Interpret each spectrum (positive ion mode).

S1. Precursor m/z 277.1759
**Intense (>50%)** 277.176 [C12H25N2O5+ precursor]; 174.112 [C8H16NO3+]
**Moderate (10-50%)** 100.076 [C5H10NO+]; 130.086 [C6H12NO2+]; 112.076 [C6H10NO+]
**Faint (<10%)** 175.116; 114.092 [C6H12NO+]; 102.092 [C5H12NO+]; 131.090; 101.079; 159.089
Call: Likely formula C12H24N2O5 ([M+H]+, ion C12H25N2O5+). Class: Oxazinanes. Observed at 21 s.
Possible structures for C12H24N2O5 [M+H]+ (probability): [O-][N+]1(CCOCC[N+]2([O-])CCOCC2)CCOCC1 (in silico) 0.15; 4-[2-(2-morpholin-4-yloxyethoxy)ethoxy]morpholine, C(CON1CCOCC1)OCCON1CCOCC1 0.04; none of these 0.81

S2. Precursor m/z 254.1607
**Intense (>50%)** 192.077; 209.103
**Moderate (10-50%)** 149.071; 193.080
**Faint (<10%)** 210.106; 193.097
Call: Unknown. Observed at 41 s.

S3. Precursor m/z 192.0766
**Intense (>50%)** 149.071 [C8H9N2O+ (loss of HNCO)]; 192.077 [C9H10N3O2+ precursor]
**Moderate (10-50%)** 175.050 [C9H7N2O2+ (loss of NH3)]; 175.086; 147.055 [C8H7N2O+ (loss of CH3NO)]; 134.048 [C7H6N2O+•]; 188.925; 106.065 [C7H8N+ (loss of C2H2N2O2)]; 164.984; 135.044 [C8H7O2+ (loss of CH3N3)]
**Faint (<10%)** 150.075; 121.076 [C7H9N2+ (loss of C2HNO2)]; 107.960; 170.973; 132.044 [C8H6NO+ (loss of CH4N2O)]; 107.074; 176.055
Call: Likely formula C9H9N3O2 ([M+H]+, ion C9H10N3O2+). Observed at 37 s.

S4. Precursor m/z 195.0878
**Intense (>50%)** 178.061 [C8H8N3O2+ (loss of NH3)]
**Moderate (10-50%)** 135.055 [C7H7N2O+ (loss of CH4N2O)]; 172.992; 144.997; 161.034; 179.065
**Faint (<10%)** 89.060; 116.966; 172.953; 135.044; 130.982
Call: Ion formula C8H11N4O2+; adduct and structure open. Observed at 30 s.
Possible structures for C8H10N4O2 [M+H]+ (probability): [3-(carbamoylamino)phenyl]urea, NC(=O)Nc1cccc(NC(N)=O)c1 0.38; 3-(2-carbamoylhydrazinyl)benzamide, NC(=O)NNc1cccc(C(N)=O)c1 0.04; none of these 0.58

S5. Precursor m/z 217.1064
**Intense (>50%)** 114.092 [C6H12NO+]; 155.070; 217.106 [C9H14N4NaO+ precursor]; 173.081; 111.044
**Moderate (10-50%)** 129.055 [C7H8NNa+•]; 83.050 [C5H7O+]; 101.060; 156.074
**Faint (<10%)** 172.954; 115.095; 106.050; 89.060; 116.071; 84.045 [C4H6NO+]; 174.084; 199.097 [C9H12N4Na+ (loss of H2O)]; 127.076; 186.969; 86.097 [C5H12N+]; 87.045; 89.024
Call: C9H14N4NaO+ fits the precursor and fragments; [M+Na]+ of C9H14N4O. Structure not assigned. Observed at 25 s.

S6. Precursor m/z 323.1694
**Intense (>50%)** 217.107 [C10H17O5+]; 173.081
**Moderate (10-50%)** 155.070; 111.046; 114.128; 218.110
**Faint (<10%)** 261.134 [C12H21O6+ (loss of C2H6O2)]; 129.055 [C6H9O3+]; 199.099; 174.086; 89.061 [C4H9O2+]; 156.076; 83.051
Call: Ion formula C14H27O8+; adduct and structure open. Class: Fatty Acyls. Observed at 35 s.

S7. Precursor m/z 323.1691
**Intense (>50%)** 217.107 [C10H17O5+]; 173.081
**Moderate (10-50%)** 155.070; 111.044 [C6H7O2+]; 218.114
**Faint (<10%)** 199.096; 129.055 [C6H9O3+]; 261.137; 88.077; 174.087; 89.061 [C4H9O2+]; 156.076; 277.099
Call: Ion formula C14H27O8+; adduct and structure open. Class: Fatty Acyls. Observed at 41 s.

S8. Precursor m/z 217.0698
**Intense (>50%)** 217.070 [C8H10N4NaO2+ precursor]
**Moderate (10-50%)** 155.070; 173.081; 111.044 [C6H7O2+]
**Faint (<10%)** 200.043 [C8H7N3NaO2+ (loss of NH3)]; 129.055 [C7H8NNa+•]; 83.050 [C5H7O+]; 101.060 [C5H9O2+]; 156.074; 89.060; 100.112; 114.091; 101.116; 174.084; 199.097; 127.076; 112.048; 87.045 [C4H7O2+]; 85.065 [C5H9O+]
Call: Ion formula C8H10N4NaO2+; adduct and structure open. This ion alone may not settle the call. Observed at 33 s.

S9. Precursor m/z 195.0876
**Intense (>50%)** 178.061 [C8H8N3O2+ (loss of NH3)]
**Moderate (10-50%)** 135.046; 135.057; 172.992; 172.953; 89.060; 144.999; 142.041; 179.067; 161.034
**Faint (<10%)** 109.959; 116.968; 177.102; 130.983; 154.984; 133.088; 190.965
Call: Ion formula C8H11N4O2+; adduct and structure open. Observed at 42 s.

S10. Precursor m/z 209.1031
**Intense (>50%)** 192.076 [C9H10N3O2+ (loss of NH3)]
**Moderate (10-50%)** 149.071 [C8H9N2O+ (loss of CH4N2O)]; 193.080; 175.050
**Faint (<10%)** 209.103 [C9H13N4O2+ precursor]
Call: Ion formula C9H13N4O2+; adduct and structure open. Observed at 43 s.

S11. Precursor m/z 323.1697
**Intense (>50%)** 217.107 [C10H17O5+]; 173.081
**Moderate (10-50%)** 155.070; 111.044 [C6H7O2+]; 218.114
**Faint (<10%)** 129.055 [C6H9O3+]; 199.097; 174.084; 261.137; 156.076; 83.051; 101.061; 89.061
Call: Ion formula C14H27O8+; adduct and structure open. Class: Fatty Acyls. Observed at 15 s.

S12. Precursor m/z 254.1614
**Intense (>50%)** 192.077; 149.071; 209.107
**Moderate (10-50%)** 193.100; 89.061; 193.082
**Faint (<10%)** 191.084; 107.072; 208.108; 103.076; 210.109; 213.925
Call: Unassigned. Observed at 35 s.

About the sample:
Sample origin: Homo sapiens
MS platform: Q Exactive
Study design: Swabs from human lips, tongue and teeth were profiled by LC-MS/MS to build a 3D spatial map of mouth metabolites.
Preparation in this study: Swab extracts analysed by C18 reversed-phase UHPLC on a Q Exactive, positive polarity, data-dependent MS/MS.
Material: mouth swab
Method: C18 RP-UHPLC, Q Exactive, positive mode
Study: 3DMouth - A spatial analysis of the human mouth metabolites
